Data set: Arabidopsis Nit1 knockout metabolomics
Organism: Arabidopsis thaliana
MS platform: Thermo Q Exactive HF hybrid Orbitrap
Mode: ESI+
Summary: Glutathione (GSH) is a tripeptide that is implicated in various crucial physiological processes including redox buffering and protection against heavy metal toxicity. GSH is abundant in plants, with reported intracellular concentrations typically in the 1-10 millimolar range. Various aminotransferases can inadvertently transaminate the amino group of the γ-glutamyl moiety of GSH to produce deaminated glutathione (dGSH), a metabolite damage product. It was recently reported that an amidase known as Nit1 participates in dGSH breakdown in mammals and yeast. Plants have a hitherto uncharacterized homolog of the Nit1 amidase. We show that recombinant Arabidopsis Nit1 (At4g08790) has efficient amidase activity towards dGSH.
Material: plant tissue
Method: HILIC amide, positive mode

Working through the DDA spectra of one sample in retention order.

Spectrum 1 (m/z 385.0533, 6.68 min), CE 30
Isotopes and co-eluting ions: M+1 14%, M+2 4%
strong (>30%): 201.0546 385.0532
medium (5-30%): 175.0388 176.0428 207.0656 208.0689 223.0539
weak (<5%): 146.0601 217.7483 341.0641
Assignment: C14H18KO10+; most likely C14H18O10 as [M+K]+. No structure assigned. Class: Organooxygen compounds. Another ion of the same compound would help confirm this.
Assigned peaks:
m/z 385.0532 C14H18KO10+ precursor
m/z 341.0641 C13H18KO8+ loss of CO2
m/z 207.0656 C11H11O4+
m/z 201.0546 C12H9O3+
m/z 175.0388 C10H7O3+

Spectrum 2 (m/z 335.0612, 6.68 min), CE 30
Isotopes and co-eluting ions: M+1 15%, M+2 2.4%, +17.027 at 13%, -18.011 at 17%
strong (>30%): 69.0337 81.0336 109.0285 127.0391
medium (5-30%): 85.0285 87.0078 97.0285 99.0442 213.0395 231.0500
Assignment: Tentative composition C12H15O11+.
Assigned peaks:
m/z 231.0500 C9H11O7+
m/z 213.0395 C9H9O6+
m/z 127.0391 C6H7O3+
m/z 109.0285 C6H5O2+
m/z 99.0442 C5H7O2+
m/z 97.0285 C5H5O2+
m/z 87.0078 C3H3O3+
m/z 85.0285 C4H5O2+
m/z 81.0336 C5H5O+
m/z 69.0337 C4H5O+

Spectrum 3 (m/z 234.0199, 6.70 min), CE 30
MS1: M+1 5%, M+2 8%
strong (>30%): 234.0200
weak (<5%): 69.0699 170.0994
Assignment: [M+K]+ of C6H13NO4S: MES, O=S(=O)(O)CCN1CCOCC1. Another ion of the same compound would help confirm this.
Assigned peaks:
m/z 234.0200 C6H13KNO4S+ precursor
m/z 69.0699 C5H9+

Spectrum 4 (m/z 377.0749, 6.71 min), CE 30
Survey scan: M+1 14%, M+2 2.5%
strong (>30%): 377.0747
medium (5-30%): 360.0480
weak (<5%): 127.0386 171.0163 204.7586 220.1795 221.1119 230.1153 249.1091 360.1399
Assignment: C15H18KN2O7+; most likely C15H18N2O7 as [M+K]+. No structure assigned. Another ion of the same compound would help confirm this.
Assigned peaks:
m/z 377.0747 C15H18KN2O7+ precursor
m/z 360.0480 C15H15KNO7+ loss of NH3
m/z 171.0163 C4H8KN2O3+
m/z 127.0386 C6H7O3+

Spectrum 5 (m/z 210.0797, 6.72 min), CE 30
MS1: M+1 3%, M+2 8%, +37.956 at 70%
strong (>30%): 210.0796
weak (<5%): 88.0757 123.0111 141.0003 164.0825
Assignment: [M+H]+ of C7H15NO4S: 3[N-Morpholino]propane sulfonic acid, O=S(=O)(O)CCCN1CCOCC1.
Ranked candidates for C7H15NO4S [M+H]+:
3[N-Morpholino]propane sulfonic acid, O=S(=O)(O)CCCN1CCOCC1 (0.94)
none of these (0.06)
Assigned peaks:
m/z 210.0796 C7H16NO4S+ precursor
m/z 123.0111 C3H7O3S+ loss of C4H9NO
m/z 88.0757 C4H10NO+

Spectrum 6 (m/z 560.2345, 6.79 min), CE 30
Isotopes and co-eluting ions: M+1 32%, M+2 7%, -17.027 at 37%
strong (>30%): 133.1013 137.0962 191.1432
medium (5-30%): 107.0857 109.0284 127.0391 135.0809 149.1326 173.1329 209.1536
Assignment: C25H38NO13+; most likely C25H34O13 as [M+NH4]+. No structure assigned.
Ranked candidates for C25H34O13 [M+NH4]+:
CC1=CC(=O)CC(C)(C)C1C=CC(C)OC1OC(COC(=O)CC(=O)O)C(O)C(OC(=O)CC(=O)O)C1O (in silico) (0.11)
none of these (0.89)
Assigned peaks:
m/z 209.1536 C13H21O2+
m/z 191.1432 C13H19O+
m/z 173.1329 C13H17+
m/z 149.1326 C11H17+
m/z 137.0962 C9H13O+
m/z 135.0809 C9H11O+
m/z 133.1013 C10H13+
m/z 127.0391 C6H7O3+
m/z 109.0284 C6H5O2+
m/z 107.0857 C8H11+

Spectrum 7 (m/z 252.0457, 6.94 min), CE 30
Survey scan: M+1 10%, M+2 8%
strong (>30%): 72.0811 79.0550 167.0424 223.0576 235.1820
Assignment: No confident match or formula.

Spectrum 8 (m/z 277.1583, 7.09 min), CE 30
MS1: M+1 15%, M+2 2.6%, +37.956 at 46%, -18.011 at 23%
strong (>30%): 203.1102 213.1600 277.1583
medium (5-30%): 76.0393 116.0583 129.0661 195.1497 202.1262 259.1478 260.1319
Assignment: C12H25N2O3S+; most likely C12H24N2O3S as [M+H]+. No structure assigned. Class: Carboxylic acids and derivatives.
Assigned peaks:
m/z 277.1583 C12H25N2O3S+ precursor
m/z 260.1319 C12H22NO3S+ loss of NH3
m/z 259.1478 C12H23N2O2S+ loss of H2O
m/z 213.1600 C11H21N2O2+ loss of CH4OS
m/z 203.1102 C10H19O2S+ loss of C2H6N2O
m/z 202.1262 C10H20NOS+ loss of C2H5NO2
m/z 195.1497 C11H19N2O+ loss of CH6O2S
m/z 129.0661 C5H9N2O2+
m/z 76.0393 C2H6NO2+

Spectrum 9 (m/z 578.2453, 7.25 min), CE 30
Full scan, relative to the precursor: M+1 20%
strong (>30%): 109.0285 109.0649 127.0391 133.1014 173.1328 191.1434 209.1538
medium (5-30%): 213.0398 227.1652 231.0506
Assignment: C25H40NO14+; most likely C25H36O14 as [M+NH4]+. No structure assigned.
Ranked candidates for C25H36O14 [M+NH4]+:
CC(CCC1C(CO)=CC(=O)CC1(C)C)OC1OC(COC(=O)CC(=O)O)C(O)C(OC(=O)CC(=O)O)C1O (in silico) (0.11)
none of these (0.89)
Assigned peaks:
m/z 231.0506 C9H11O7+
m/z 227.1652 C13H23O3+
m/z 213.0398 C9H9O6+
m/z 209.1538 C13H21O2+
m/z 191.1434 C13H19O+
m/z 173.1328 C13H17+
m/z 133.1014 C10H13+
m/z 127.0391 C6H7O3+
m/z 109.0649 C7H9O+
m/z 109.0285 C6H5O2+

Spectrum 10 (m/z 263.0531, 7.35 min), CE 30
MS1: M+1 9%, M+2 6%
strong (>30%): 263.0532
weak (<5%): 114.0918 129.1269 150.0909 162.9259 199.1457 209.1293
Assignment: Unknown.

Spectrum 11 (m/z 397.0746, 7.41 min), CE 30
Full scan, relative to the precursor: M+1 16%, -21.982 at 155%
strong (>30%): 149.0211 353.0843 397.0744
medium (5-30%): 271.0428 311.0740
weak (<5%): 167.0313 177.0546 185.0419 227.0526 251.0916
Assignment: C15H18NaO11+; most likely C15H18O11 as [M+Na]+. No structure assigned. Class: Organooxygen compounds.
Ranked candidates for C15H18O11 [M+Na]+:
Cc1occc(=O)c1OC1OC(COC(=O)CC(=O)O)C(O)C(O)C1O (in silico) (0.17)
Cc1cc(OC2OC(COC(=O)CC(=O)O)C(O)C(O)C2O)cc(=O)o1 (in silico) (0.03)
none of these (0.80)
Assigned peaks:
m/z 397.0744 C15H18NaO11+ precursor
m/z 353.0843 C14H18NaO9+ loss of CO2
m/z 311.0740 C12H16NaO8+ loss of C3H2O3
m/z 271.0428 C9H12NaO8+
m/z 227.0526 C8H12NaO6+
m/z 185.0419 C6H10NaO5+
m/z 177.0546 C10H9O3+
m/z 167.0313 C6H8NaO4+
m/z 149.0211 C6H6NaO3+

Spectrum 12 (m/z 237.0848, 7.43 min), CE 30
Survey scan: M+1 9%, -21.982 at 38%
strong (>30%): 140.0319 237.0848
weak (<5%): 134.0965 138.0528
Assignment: C9H14N2NaO4+; most likely C9H14N2O4 as [M+Na]+. No structure assigned. Class: Carboxylic acids and derivatives.
Ranked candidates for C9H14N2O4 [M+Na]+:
1-(2-acetamidoacetyl)pyrrolidine-2-carboxylic acid, CC(=O)NCC(=O)N1CCCC1C(=O)O (0.46)
CC(NC=O)C(=O)N1CCCC1C(=O)O (in silico) (0.03)
none of these (0.51)
Assigned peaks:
m/z 237.0848 C9H14N2NaO4+ precursor
m/z 140.0319 C4H7NNaO3+ loss of C5H7NO
m/z 138.0528 C5H9NNaO2+ loss of C4H5NO2

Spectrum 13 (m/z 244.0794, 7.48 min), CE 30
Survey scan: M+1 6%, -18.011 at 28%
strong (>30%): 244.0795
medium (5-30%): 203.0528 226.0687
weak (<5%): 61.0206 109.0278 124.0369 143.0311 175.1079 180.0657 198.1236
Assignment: C8H15NNaO6+; most likely C8H15NO6 as [M+Na]+. No structure assigned.
Ranked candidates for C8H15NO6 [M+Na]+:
N#CCC(O)C(O)C(O)C(O)C(O)CO (in silico) (0.15)
N-Acetyl-D-Mannosamine, CC(=O)NC(C=O)C(O)C(O)C(O)CO (0.13)
N-acetylglucosamine, CC(=O)NC1C(O)OC(CO)C(O)C1O (0.06)
none of these (0.66)
Assigned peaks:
m/z 244.0795 C8H15NNaO6+ precursor
m/z 226.0687 C8H13NNaO5+ loss of H2O
m/z 203.0528 C6H12NaO6+ loss of C2H3N
m/z 143.0311 C4H8NaO4+
m/z 124.0369 C4H7NNaO2+
m/z 109.0278 C6H5O2+

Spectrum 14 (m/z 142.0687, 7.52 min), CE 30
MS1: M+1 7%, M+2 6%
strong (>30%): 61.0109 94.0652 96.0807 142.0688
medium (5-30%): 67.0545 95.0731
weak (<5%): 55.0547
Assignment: Composition C7H12NS+; not identified further.
Assigned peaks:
m/z 142.0688 C7H12NS+ precursor
m/z 96.0807 C6H10N+ loss of CH2S
m/z 94.0652 C6H8N+ loss of CH4S
m/z 67.0545 C5H7+ loss of C2H5NS
m/z 61.0109 C2H5S+ loss of C5H7N

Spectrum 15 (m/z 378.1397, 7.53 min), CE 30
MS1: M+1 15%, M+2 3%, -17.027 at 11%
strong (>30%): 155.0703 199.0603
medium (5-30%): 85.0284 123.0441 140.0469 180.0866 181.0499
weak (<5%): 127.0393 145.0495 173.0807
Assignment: [M+NH4]+ of C15H20O10: Glucosyringic acid, COc1cc(C(=O)O)cc(OC)c1OC1OC(CO)C(O)C(O)C1O, or an isomer much like it.
Ranked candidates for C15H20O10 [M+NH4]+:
Glucosyringic acid, COc1cc(C(=O)O)cc(OC)c1OC1OC(CO)C(O)C(O)C1O (0.40)
Benzoic acid + 1O, 2MeO, O-Hex, COc1cc(C(=O)OC2OC(CO)C(O)C(O)C2O)cc(OC)c1O (0.12)
none of these (0.48)
Assigned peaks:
m/z 199.0603 C9H11O5+
m/z 181.0499 C9H9O4+
m/z 180.0866 C6H14NO5+
m/z 155.0703 C8H11O3+
m/z 145.0495 C6H9O4+
m/z 140.0469 C7H8O3+•
m/z 123.0441 C7H7O2+
m/z 85.0284 C4H5O2+

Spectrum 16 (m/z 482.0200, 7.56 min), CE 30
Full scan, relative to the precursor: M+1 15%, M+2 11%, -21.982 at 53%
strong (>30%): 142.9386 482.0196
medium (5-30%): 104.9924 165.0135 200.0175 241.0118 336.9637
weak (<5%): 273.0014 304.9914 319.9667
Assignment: Unassigned.

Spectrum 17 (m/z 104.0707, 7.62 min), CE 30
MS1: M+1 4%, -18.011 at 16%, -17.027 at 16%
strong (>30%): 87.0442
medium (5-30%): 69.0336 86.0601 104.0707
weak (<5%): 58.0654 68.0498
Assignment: Composition C4H10NO2+; not identified further.
Assigned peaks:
m/z 104.0707 C4H10NO2+ precursor
m/z 87.0442 C4H7O2+ loss of NH3
m/z 86.0601 C4H8NO+ loss of H2O
m/z 69.0336 C4H5O+ loss of H2O + NH3

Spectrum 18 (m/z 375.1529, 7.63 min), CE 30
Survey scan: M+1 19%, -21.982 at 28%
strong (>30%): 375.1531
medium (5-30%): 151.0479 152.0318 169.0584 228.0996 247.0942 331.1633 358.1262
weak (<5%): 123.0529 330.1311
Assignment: C17H24N2NaO6+; most likely C17H24N2O6 as [M+Na]+. No structure assigned. Class: Carboxylic acids and derivatives.
Assigned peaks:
m/z 375.1531 C17H24N2NaO6+ precursor
m/z 358.1262 C17H21NNaO6+ loss of NH3
m/z 331.1633 C16H24N2NaO4+ loss of CO2
m/z 330.1311 C16H21NNaO5+ loss of CH3NO
m/z 247.0942 C12H16NaO4+
m/z 228.0996 C12H15NNaO2+
m/z 169.0584 C5H10N2NaO3+
m/z 152.0318 C5H7NNaO3+
m/z 151.0479 C5H8N2NaO2+
m/z 123.0529 C4H8N2NaO+

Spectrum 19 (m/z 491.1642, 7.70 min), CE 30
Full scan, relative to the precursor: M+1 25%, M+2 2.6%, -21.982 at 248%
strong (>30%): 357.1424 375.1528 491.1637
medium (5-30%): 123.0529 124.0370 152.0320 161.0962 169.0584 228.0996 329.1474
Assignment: C21H28N2NaO10+; most likely C21H28N2O10 as [M+Na]+. No structure assigned.
Assigned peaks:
m/z 491.1637 C21H28N2NaO10+ precursor
m/z 375.1528 C17H24N2NaO6+
m/z 357.1424 C17H22N2NaO5+
m/z 329.1474 C16H22N2NaO4+
m/z 228.0996 C12H15NNaO2+
m/z 169.0584 C5H10N2NaO3+
m/z 161.0962 C11H13O+
m/z 152.0320 C5H7NNaO3+
m/z 124.0370 C4H7NNaO2+
m/z 123.0529 C4H8N2NaO+

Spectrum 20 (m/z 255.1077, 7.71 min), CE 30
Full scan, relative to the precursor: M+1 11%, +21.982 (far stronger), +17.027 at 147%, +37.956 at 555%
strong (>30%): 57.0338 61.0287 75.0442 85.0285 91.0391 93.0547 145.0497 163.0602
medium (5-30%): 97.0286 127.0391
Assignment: Composition C9H19O8+; not identified further.
Assigned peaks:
m/z 163.0602 C6H11O5+ loss of C3H8O3
m/z 145.0497 C6H9O4+
m/z 127.0391 C6H7O3+
m/z 97.0286 C5H5O2+
m/z 93.0547 C3H9O3+
m/z 91.0391 C3H7O3+
m/z 85.0285 C4H5O2+
m/z 75.0442 C3H7O2+
m/z 61.0287 C2H5O2+
m/z 57.0338 C3H5O+

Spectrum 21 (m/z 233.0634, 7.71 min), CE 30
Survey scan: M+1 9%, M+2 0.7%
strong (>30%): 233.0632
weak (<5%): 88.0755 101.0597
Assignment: C7H14NaO7+; most likely C7H14O7 as [M+Na]+. No structure assigned. Another ion of the same compound would help confirm this.
Assigned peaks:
m/z 233.0632 C7H14NaO7+ precursor
m/z 101.0597 C5H9O2+

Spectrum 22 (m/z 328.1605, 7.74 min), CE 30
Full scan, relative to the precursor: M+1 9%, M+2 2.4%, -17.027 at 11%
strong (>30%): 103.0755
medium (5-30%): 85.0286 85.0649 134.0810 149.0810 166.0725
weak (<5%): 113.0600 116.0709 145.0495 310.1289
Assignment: C12H26NO9+; most likely C12H22O9 as [M+NH4]+. No structure assigned.
Assigned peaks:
m/z 149.0810 C6H13O4+
m/z 103.0755 C5H11O2+
m/z 85.0649 C5H9O+
m/z 85.0286 C4H5O2+

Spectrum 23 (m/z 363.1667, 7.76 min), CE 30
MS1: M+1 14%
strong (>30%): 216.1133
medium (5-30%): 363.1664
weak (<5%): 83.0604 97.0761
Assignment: C17H23N4O5+; most likely C17H22N4O5 as [M+H]+. No structure assigned.
Assigned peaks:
m/z 363.1664 C17H23N4O5+ precursor
m/z 216.1133 C12H14N3O+

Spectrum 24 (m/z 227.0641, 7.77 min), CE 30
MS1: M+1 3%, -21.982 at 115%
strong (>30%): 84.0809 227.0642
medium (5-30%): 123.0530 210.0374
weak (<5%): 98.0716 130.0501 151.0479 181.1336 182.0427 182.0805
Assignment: C7H12N2NaO5+; most likely C7H12N2O5 as [M+Na]+. No structure assigned.
Ranked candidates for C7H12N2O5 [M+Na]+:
5-amino-2-[(2-hydroxyacetyl)amino]-5-oxopentanoic acid, NC(=O)CCC(NC(=O)CO)C(=O)O (in silico) (0.19)
none of these (0.81)
Assigned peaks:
m/z 227.0642 C7H12N2NaO5+ precursor
m/z 210.0374 C7H9NNaO5+ loss of NH3
m/z 123.0530 C4H8N2NaO+
m/z 84.0809 C5H10N+

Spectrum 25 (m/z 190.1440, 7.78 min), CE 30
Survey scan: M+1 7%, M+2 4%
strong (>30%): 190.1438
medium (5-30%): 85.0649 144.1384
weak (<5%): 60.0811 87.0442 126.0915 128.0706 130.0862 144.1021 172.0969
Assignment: Composition C9H20NO3+; not identified further.
Assigned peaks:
m/z 190.1438 C9H20NO3+ precursor
m/z 144.1384 C8H18NO+ loss of CH2O2
m/z 144.1021 C7H14NO2+ loss of C2H6O
m/z 130.0862 C6H12NO2+ loss of C3H8O
m/z 128.0706 C6H10NO2+ loss of C3H10O
m/z 126.0915 C7H12NO+ loss of C2H8O2
m/z 87.0442 C4H7O2+
m/z 85.0649 C5H9O+
m/z 60.0811 C3H10N+

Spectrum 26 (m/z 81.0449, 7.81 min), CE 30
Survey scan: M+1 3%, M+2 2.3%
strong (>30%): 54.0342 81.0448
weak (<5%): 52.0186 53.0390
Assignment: Composition C4H5N2+; not identified further. May be an in-source fragment.
Assigned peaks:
m/z 81.0448 C4H5N2+ precursor
m/z 54.0342 C3H4N+ loss of HCN
m/z 52.0186 C3H2N+ loss of CH3N

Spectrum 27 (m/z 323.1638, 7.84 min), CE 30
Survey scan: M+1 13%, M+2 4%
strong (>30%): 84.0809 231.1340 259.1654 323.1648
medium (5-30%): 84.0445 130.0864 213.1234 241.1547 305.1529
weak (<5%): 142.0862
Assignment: Tentative composition C13H27N2O5S+. Class: Carboxylic acids and derivatives.
Assigned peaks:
m/z 323.1648 C13H27N2O5S+ precursor
m/z 305.1529 C13H25N2O4S+ loss of H2O
m/z 259.1654 C12H23N2O4+ loss of CH4OS
m/z 241.1547 C12H21N2O3+ loss of CH6O2S
m/z 231.1340 C10H19N2O4+ loss of C3H8OS
m/z 213.1234 C10H17N2O3+
m/z 142.0862 C7H12NO2+
m/z 130.0864 C6H12NO2+
m/z 84.0809 C5H10N+
m/z 84.0445 C4H6NO+

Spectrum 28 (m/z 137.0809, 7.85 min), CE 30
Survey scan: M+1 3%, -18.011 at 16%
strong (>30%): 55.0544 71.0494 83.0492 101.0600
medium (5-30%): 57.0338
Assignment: C5H13O4+; most likely C5H12O4 as [M+H]+. No structure assigned. Class: Organooxygen compounds.
Ranked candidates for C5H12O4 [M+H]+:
Pentaerythritol, OCC(CO)(CO)CO (0.44)
2-Methylerythritol, CC(O)(CO)C(O)CO (0.08)
3-(hydroxymethyl)butane-1,2,4-triol, OCC(O)C(CO)CO (0.07)
5-Deoxyribitol, CC(O)C(O)C(O)CO (0.05)
2-Deoxy-erythro-pentitol, OCCC(O)C(O)CO (0.04)
none of these (0.32)
Assigned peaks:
m/z 101.0600 C5H9O2+ loss of 2 H2O
m/z 83.0492 C5H7O+ loss of 3 H2O
m/z 71.0494 C4H7O+ loss of CH6O3
m/z 57.0338 C3H5O+ loss of C2H8O3
m/z 55.0544 C4H7+ loss of CH6O4

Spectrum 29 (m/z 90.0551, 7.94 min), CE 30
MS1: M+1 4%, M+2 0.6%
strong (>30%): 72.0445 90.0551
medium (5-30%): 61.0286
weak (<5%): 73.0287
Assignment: C3H8NO2+; most likely C3H7NO2 as [M+H]+. No structure assigned.
Ranked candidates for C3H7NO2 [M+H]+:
beta-Alanine, NCCC(=O)O (0.12)
none of these (0.88)
Assigned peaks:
m/z 90.0551 C3H8NO2+ precursor
m/z 73.0287 C3H5O2+ loss of NH3
m/z 72.0445 C3H6NO+ loss of H2O
m/z 61.0286 C2H5O2+ loss of CH3N

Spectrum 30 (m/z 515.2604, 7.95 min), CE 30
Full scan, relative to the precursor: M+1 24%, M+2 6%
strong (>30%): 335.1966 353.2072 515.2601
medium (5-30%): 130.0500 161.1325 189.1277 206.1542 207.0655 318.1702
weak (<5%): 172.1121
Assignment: Tentative composition C24H39N2O10+.
Assigned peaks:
m/z 515.2601 C24H39N2O10+ precursor
m/z 353.2072 C18H29N2O5+
m/z 335.1966 C18H27N2O4+
m/z 318.1702 C18H24NO4+
m/z 207.0655 C11H11O4+
m/z 206.1542 C13H20NO+
m/z 189.1277 C13H17O+
m/z 172.1121 C12H14N+
m/z 161.1325 C12H17+
m/z 130.0500 C5H8NO3+

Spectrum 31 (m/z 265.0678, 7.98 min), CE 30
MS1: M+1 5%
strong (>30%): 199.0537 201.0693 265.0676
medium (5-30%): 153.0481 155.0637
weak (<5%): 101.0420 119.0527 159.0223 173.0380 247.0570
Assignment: C9H17N2O3S2+; most likely C9H16N2O3S2 as [M+H]+. No structure assigned.
Ranked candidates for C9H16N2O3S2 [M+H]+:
C[S+]([O-])CCCCNC1=NC(C(=O)O)CS1 (in silico) (0.16)
none of these (0.84)
Assigned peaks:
m/z 265.0676 C9H17N2O3S2+ precursor
m/z 247.0570 C9H15N2O2S2+ loss of H2O
m/z 201.0693 C8H13N2O2S+ loss of CH4OS
m/z 199.0537 C8H11N2O2S+ loss of CH6OS
m/z 159.0223 C5H7N2O2S+
m/z 155.0637 C7H11N2S+
m/z 153.0481 C7H9N2S+

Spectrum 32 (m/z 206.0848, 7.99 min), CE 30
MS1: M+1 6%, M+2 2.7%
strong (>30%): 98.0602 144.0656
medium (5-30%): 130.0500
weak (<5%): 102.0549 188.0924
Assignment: Composition C8H16NO3S+; not identified further. Class: Carboxylic acids and derivatives.
Assigned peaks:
m/z 144.0656 C6H10NO3+ loss of C2H6S
m/z 130.0500 C5H8NO3+ loss of C3H8S
m/z 98.0602 C5H8NO+

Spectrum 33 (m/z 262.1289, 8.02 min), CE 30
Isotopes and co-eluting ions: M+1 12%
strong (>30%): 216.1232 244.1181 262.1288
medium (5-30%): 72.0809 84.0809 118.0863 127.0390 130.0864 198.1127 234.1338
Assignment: Composition C11H20NO6+; not identified further.
Assigned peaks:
m/z 262.1288 C11H20NO6+ precursor
m/z 244.1181 C11H18NO5+ loss of H2O
m/z 234.1338 C10H20NO5+ loss of CO
m/z 216.1232 C10H18NO4+ loss of CH2O2
m/z 198.1127 C10H16NO3+ loss of CH2O2 + H2O
m/z 130.0864 C6H12NO2+
m/z 127.0390 C6H7O3+
m/z 118.0863 C5H12NO2+
m/z 84.0809 C5H10N+
m/z 72.0809 C4H10N+

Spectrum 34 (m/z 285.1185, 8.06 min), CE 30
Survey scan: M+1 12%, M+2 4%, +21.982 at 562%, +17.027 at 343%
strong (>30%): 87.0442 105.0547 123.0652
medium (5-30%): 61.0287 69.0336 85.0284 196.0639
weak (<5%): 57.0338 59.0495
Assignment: C10H21O9+; most likely C10H20O9 as [M+H]+. No structure assigned.
Ranked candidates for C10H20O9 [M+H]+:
1-o-beta-d-mannopyranosyl-d-erythritol, OCC(O)C(O)COC1OC(CO)C(O)C(O)C1O (0.18)
OCC(O)C(CO)OC1OC(CO)C(O)C(O)C1O (0.07)
OCC1OC(OCC(O)(CO)CO)C(O)C(O)C1O (0.05)
none of these (0.70)
Assigned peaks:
m/z 123.0652 C4H11O4+
m/z 105.0547 C4H9O3+
m/z 87.0442 C4H7O2+
m/z 85.0284 C4H5O2+
m/z 69.0336 C4H5O+
m/z 61.0287 C2H5O2+

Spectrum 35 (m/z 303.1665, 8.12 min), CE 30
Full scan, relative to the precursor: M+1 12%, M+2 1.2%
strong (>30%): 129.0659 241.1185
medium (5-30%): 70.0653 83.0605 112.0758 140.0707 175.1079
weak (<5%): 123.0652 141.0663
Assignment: Composition C12H23N4O5+; not identified further.
Assigned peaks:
m/z 241.1185 C11H17N2O4+ loss of CH6N2O
m/z 175.1079 C7H15N2O3+
m/z 140.0707 C7H10NO2+
m/z 129.0659 C5H9N2O2+
m/z 112.0758 C6H10NO+
m/z 83.0605 C4H7N2+
m/z 70.0653 C4H8N+

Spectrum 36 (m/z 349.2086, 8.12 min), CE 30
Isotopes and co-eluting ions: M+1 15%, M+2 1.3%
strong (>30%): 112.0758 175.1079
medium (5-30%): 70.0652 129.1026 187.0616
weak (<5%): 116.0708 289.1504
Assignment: Composition C14H29N4O6+; not identified further.
Assigned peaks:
m/z 289.1504 C11H21N4O5+ loss of C3H8O
m/z 187.0616 C9H7N4O+
m/z 175.1079 C7H15N2O3+
m/z 129.1026 C6H13N2O+
m/z 112.0758 C6H10NO+
m/z 70.0652 C4H8N+

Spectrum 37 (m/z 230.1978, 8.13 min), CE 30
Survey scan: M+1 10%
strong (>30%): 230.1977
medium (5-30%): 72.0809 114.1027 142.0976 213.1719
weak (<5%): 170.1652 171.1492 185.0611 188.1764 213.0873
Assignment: C10H24N5O+; most likely C10H23N5O as [M+H]+. No structure assigned.
Ranked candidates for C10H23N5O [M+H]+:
CC(C)C(N)C(=O)NCCCCNC(=N)N (in silico) (0.15)
CC(C)C(NC(=O)C(N)CCCN)C(=N)N (0.04)
N=C(NCCCCN)NCCCCNC=O (in silico) (0.03)
none of these (0.78)
Assigned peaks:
m/z 230.1977 C10H24N5O+ precursor
m/z 213.1719 C10H21N4O+ loss of NH3
m/z 188.1764 C9H22N3O+ loss of CH2N2
m/z 171.1492 C9H19N2O+ loss of CH5N3
m/z 170.1652 C9H20N3+ loss of CH4N2O
m/z 142.0976 C6H12N3O+ loss of C4H12N2
m/z 114.1027 C5H12N3+
m/z 72.0809 C4H10N+

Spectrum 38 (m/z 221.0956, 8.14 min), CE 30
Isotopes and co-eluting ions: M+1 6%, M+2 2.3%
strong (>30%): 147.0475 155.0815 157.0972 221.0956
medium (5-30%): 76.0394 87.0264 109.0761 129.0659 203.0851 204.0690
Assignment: C8H17N2O3S+; most likely C8H16N2O3S as [M+H]+. No structure assigned.
Assigned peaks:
m/z 221.0956 C8H17N2O3S+ precursor
m/z 204.0690 C8H14NO3S+ loss of NH3
m/z 203.0851 C8H15N2O2S+ loss of H2O
m/z 157.0972 C7H13N2O2+ loss of CH4OS
m/z 155.0815 C7H11N2O2+ loss of CH6OS
m/z 147.0475 C6H11O2S+ loss of C2H6N2O
m/z 129.0659 C5H9N2O2+ loss of C3H8OS
m/z 109.0761 C6H9N2+
m/z 87.0264 C4H7S+
m/z 76.0394 C2H6NO2+
